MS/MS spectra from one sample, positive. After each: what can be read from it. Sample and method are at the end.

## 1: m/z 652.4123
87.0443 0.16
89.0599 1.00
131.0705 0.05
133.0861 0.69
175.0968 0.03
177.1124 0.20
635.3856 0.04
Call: Level 3: C28H58O15 | [M+NH4]+ | HO-PEG14-OH or isomer | OCCOCCOCCOCCOCCOCCOCCOCCOCCOCCOCCOCCOCCOCCO. Observed at 4.7 min.
Peak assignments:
635.3856 = C28H59O15+ (loss of NH3)
177.1124 = C8H17O4+
175.0968 = C8H15O4+
133.0861 = C6H13O3+
131.0705 = C6H11O3+
89.0599 = C4H9O2+
87.0443 = C4H7O2+

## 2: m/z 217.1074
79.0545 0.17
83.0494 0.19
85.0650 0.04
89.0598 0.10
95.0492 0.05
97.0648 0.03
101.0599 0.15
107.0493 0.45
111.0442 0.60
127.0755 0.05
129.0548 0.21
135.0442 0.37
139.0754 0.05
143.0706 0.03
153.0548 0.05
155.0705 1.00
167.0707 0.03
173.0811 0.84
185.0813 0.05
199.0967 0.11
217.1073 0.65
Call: Composition C10H17O5+; not identified further. Possibly formed in the source. (p = 0.99). Observed at 4.8 min.
Peak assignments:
217.1073 = precursor
199.0967 = C10H15O4+ (loss of H2O)
185.0813 = C9H13O4+ (loss of CH4O)
173.0811 = C8H13O4+ (loss of C2H4O)
155.0705 = C8H11O3+ (loss of C2H6O2)
153.0548 = C8H9O3+ (loss of C2H8O2)
139.0754 = C8H11O2+ (loss of C2H6O3)
135.0442 = C8H7O2+ (loss of C2H10O3)
129.0548 = C6H9O3+ (loss of C4H8O2)
127.0755 = C7H11O2+ (loss of C3H6O3)
111.0442 = C6H7O2+
107.0493 = C7H7O+
101.0599 = C5H9O2+
95.0492 = C6H7O+
89.0598 = C4H9O2+
83.0494 = C5H7O+
79.0545 = C6H7+

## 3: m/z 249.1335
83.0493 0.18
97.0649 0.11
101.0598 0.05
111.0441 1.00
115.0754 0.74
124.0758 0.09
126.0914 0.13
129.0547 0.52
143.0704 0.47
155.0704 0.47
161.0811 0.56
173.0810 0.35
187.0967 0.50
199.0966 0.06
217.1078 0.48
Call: C11H21O6+; most likely C11H20O6 as [M+H]+. No structure assigned. (p = 0.99). Observed at 4.8 min.
Ranked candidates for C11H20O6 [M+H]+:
6-O-[2-(2-hydroxyethoxy)ethyl] 1-O-methyl hexanedioate, COC(=O)CCCCC(=O)OCCOCCO (in silico) (13%)
O=C(O)CCCCCC(=O)OCCOCCO (in silico) (4%)
none of these (83%)
Peak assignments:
217.1078 = C10H17O5+ (loss of CH4O)
199.0966 = C10H15O4+ (loss of CH6O2)
187.0967 = C9H15O4+ (loss of C2H6O2)
173.0810 = C8H13O4+ (loss of C3H8O2)
161.0811 = C7H13O4+ (loss of C4H8O2)
155.0704 = C8H11O3+ (loss of C3H10O3)
143.0704 = C7H11O3+
129.0547 = C6H9O3+
115.0754 = C6H11O2+
111.0441 = C6H7O2+
101.0598 = C5H9O2+
97.0649 = C6H9O+
83.0493 = C5H7O+

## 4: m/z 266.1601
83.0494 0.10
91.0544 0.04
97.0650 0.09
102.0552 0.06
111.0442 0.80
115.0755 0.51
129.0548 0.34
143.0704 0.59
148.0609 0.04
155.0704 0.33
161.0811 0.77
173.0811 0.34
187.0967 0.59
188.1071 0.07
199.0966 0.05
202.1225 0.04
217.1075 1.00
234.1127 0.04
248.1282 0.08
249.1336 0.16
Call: Composition C11H24NO6+; not identified further. (p = 1.00). Observed at 4.8 min.
Peak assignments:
249.1336 = C11H21O6+ (loss of NH3)
217.1075 = C10H17O5+ (loss of CH7NO)
199.0966 = C10H15O4+ (loss of CH9NO2)
187.0967 = C9H15O4+ (loss of C2H9NO2)
173.0811 = C8H13O4+ (loss of C3H11NO2)
161.0811 = C7H13O4+
155.0704 = C8H11O3+
143.0704 = C7H11O3+
129.0548 = C6H9O3+
115.0755 = C6H11O2+
111.0442 = C6H7O2+
97.0650 = C6H9O+
83.0494 = C5H7O+

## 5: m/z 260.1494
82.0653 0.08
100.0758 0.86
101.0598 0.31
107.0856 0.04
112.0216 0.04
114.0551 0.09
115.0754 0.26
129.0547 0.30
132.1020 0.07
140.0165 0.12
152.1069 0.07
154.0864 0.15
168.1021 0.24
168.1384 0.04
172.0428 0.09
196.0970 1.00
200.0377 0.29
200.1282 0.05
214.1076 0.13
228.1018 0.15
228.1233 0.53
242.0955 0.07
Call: C12H22NO5+; most likely C12H21NO5 as [M+H]+. No structure assigned. (p = 0.98). Observed at 4.8 min.
Peak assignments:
228.1233 = C11H18NO4+ (loss of CH4O)
214.1076 = C10H16NO4+ (loss of C2H6O)
200.1282 = C10H18NO3+ (loss of C2H4O2)
196.0970 = C10H14NO3+ (loss of C2H8O2)
168.1021 = C9H14NO2+ (loss of C3H8O3)
154.0864 = C8H12NO2+
152.1069 = C9H14NO+
132.1020 = C6H14NO2+
129.0547 = C6H9O3+
115.0754 = C6H11O2+
114.0551 = C5H8NO2+
107.0856 = C8H11+
101.0598 = C5H9O2+
100.0758 = C5H10NO+
82.0653 = C5H8N+

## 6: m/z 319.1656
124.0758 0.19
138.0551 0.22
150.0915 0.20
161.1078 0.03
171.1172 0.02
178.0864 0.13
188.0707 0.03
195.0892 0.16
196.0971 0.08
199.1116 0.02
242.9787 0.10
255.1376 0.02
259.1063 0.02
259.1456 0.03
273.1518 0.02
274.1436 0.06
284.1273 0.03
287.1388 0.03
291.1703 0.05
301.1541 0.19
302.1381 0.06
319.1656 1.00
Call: C17H23N2O4+; most likely C17H22N2O4 as [M+H]+. No structure assigned. (p = 0.81). Observed at 4.8 min.
Peak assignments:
319.1656 = precursor
302.1381 = C17H20NO4+ (loss of NH3)
301.1541 = C17H21N2O3+ (loss of H2O)
291.1703 = C16H23N2O3+ (loss of CO)
287.1388 = C16H19N2O3+ (loss of CH4O)
274.1436 = C16H20NO3+ (loss of CH3NO)
199.1116 = C14H15O+
196.0971 = C10H14NO3+
195.0892 = C10H13NO3+•
188.0707 = C11H10NO2+
178.0864 = C10H12NO2+
171.1172 = C13H15+
161.1078 = C10H13N2+
150.0915 = C9H12NO+
138.0551 = C7H8NO2+
124.0758 = C7H10NO+

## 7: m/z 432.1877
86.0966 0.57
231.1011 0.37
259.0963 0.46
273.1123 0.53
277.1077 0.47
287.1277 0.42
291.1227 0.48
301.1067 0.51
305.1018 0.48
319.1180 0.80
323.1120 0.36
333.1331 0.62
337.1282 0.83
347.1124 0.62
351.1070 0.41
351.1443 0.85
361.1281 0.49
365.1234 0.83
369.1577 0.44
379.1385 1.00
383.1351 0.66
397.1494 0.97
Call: Composition C19H30NO10+; not identified further. (p = 0.95). Observed at 4.8 min.
Peak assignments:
397.1494 = C19H25O9+ (loss of H2O + NH3)
383.1351 = C18H23O9+ (loss of CH7NO)
379.1385 = C19H23O8+ (loss of 2 H2O + NH3)
365.1234 = C18H21O8+ (loss of CH9NO2)
361.1281 = C19H21O7+ (loss of H9NO3)
351.1443 = C18H23O7+ (loss of CH7NO3)
351.1070 = C17H19O8+ (loss of C2H11NO2)
347.1124 = C18H19O7+ (loss of CH11NO3)
337.1282 = C17H21O7+ (loss of C2H9NO3)
333.1331 = C18H21O6+ (loss of CH9NO4)
323.1120 = C16H19O7+
319.1180 = C17H19O6+
305.1018 = C16H17O6+
301.1067 = C17H17O5+
291.1227 = C16H19O5+
287.1277 = C17H19O4+
273.1123 = C16H17O4+
231.1011 = C14H15O3+

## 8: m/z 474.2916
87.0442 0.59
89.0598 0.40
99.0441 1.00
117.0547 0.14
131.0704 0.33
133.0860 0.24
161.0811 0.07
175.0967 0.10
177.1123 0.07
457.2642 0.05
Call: C20H44NO11+; most likely C20H40O11 as [M+NH4]+. No structure assigned. (p = 0.98). Observed at 4.9 min.
Ranked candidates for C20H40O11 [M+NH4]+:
COC(=O)CCOCCOCCOCCOCCOCCOCCOCCOCCO (45%)
none of these (55%)
Peak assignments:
457.2642 = C20H41O11+ (loss of NH3)
177.1123 = C8H17O4+
175.0967 = C8H15O4+
161.0811 = C7H13O4+
133.0860 = C6H13O3+
131.0704 = C6H11O3+
117.0547 = C5H9O3+
99.0441 = C5H7O2+
89.0598 = C4H9O2+
87.0442 = C4H7O2+

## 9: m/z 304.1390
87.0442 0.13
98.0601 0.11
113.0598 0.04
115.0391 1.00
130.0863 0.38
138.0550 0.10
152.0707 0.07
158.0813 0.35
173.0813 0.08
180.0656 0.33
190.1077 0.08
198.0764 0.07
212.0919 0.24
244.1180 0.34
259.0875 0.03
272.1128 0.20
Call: C13H22NO7+; most likely C13H21NO7 as [M+H]+. No structure assigned. Class: Carboxylic acids and derivatives. (p = 0.98). Observed at 4.9 min.
Peak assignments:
272.1128 = C12H18NO6+ (loss of CH4O)
244.1180 = C11H18NO5+ (loss of C2H4O2)
212.0919 = C10H14NO4+ (loss of C3H8O3)
198.0764 = C9H12NO4+
190.1077 = C8H16NO4+
173.0813 = C8H13O4+
158.0813 = C7H12NO3+
152.0707 = C8H10NO2+
138.0550 = C7H8NO2+
130.0863 = C6H12NO2+
115.0391 = C5H7O3+
98.0601 = C5H8NO+
87.0442 = C4H7O2+

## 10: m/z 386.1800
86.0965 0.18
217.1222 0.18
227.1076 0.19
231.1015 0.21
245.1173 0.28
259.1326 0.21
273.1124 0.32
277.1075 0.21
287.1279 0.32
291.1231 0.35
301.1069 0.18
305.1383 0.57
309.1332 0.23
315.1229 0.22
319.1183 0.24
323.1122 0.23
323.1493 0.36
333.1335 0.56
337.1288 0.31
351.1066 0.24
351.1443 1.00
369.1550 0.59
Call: C18H28NO8+; most likely C18H24O8 as [M+NH4]+. No structure assigned. (p = 0.99). Observed at 4.9 min.
Peak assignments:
369.1550 = C18H25O8+ (loss of NH3)
351.1443 = C18H23O7+ (loss of H2O + NH3)
337.1288 = C17H21O7+ (loss of CH7NO)
333.1335 = C18H21O6+ (loss of 2 H2O + NH3)
323.1493 = C17H23O6+ (loss of CH5NO2)
323.1122 = C16H19O7+ (loss of C2H9NO)
319.1183 = C17H19O6+ (loss of CH9NO2)
315.1229 = C18H19O5+ (loss of H9NO3)
309.1332 = C16H21O6+ (loss of C2H7NO2)
305.1383 = C17H21O5+ (loss of CH7NO3)
301.1069 = C17H17O5+ (loss of CH11NO3)
291.1231 = C16H19O5+ (loss of C2H9NO3)
287.1279 = C17H19O4+ (loss of CH9NO4)
277.1075 = C15H17O5+
273.1124 = C16H17O4+
259.1326 = C16H19O3+
245.1173 = C15H17O3+
227.1076 = C15H15O2+
217.1222 = C14H17O2+

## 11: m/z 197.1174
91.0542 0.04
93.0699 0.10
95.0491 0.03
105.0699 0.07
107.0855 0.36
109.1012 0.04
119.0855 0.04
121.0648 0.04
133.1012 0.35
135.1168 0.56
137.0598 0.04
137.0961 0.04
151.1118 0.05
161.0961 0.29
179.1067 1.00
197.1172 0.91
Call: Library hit: Loliolide; C11H16O3; [M+H]+; CC1(C)CC(O)CC2(C)OC(=O)C=C12. Belongs to Organoheterocyclic compounds > Benzofurans. Observed at 4.9 min.
Peak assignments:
197.1172 = precursor
179.1067 = C11H15O2+ (loss of H2O)
161.0961 = C11H13O+ (loss of 2 H2O)
151.1118 = C10H15O+ (loss of CH2O2)
137.0961 = C9H13O+ (loss of C2H4O2)
137.0598 = C8H9O2+ (loss of C3H8O)
135.1168 = C10H15+ (loss of CH2O3)
133.1012 = C10H13+ (loss of CH2O2 + H2O)
121.0648 = C8H9O+ (loss of C3H8O2)
119.0855 = C9H11+ (loss of C2H6O3)
109.1012 = C8H13+ (loss of C3H4O3)
107.0855 = C8H11+ (loss of C3H6O3)
105.0699 = C8H9+ (loss of C3H8O3)
95.0491 = C6H7O+
93.0699 = C7H9+
91.0542 = C7H7+

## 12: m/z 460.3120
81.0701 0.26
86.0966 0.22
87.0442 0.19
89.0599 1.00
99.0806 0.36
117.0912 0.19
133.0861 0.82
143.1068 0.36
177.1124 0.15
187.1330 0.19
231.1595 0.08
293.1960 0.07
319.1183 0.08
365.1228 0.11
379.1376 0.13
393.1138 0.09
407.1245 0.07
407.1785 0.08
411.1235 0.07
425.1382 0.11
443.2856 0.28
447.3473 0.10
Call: Composition C20H46NO10+; not identified further. Class: Organooxygen compounds. (p = 1.00). Observed at 4.9 min.
Peak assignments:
443.2856 = C20H43O10+ (loss of NH3)
231.1595 = C12H23O4+
187.1330 = C10H19O3+
177.1124 = C8H17O4+
143.1068 = C8H15O2+
133.0861 = C6H13O3+
117.0912 = C6H13O2+
99.0806 = C6H11O+
89.0599 = C4H9O2+
87.0442 = C4H7O2+
81.0701 = C6H9+

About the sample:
Source given for the study: environmental samples
MS platform: Q Exactive
Extract: solid-phase extraction (PPL)
Setting: coral reef, Moorea
Material: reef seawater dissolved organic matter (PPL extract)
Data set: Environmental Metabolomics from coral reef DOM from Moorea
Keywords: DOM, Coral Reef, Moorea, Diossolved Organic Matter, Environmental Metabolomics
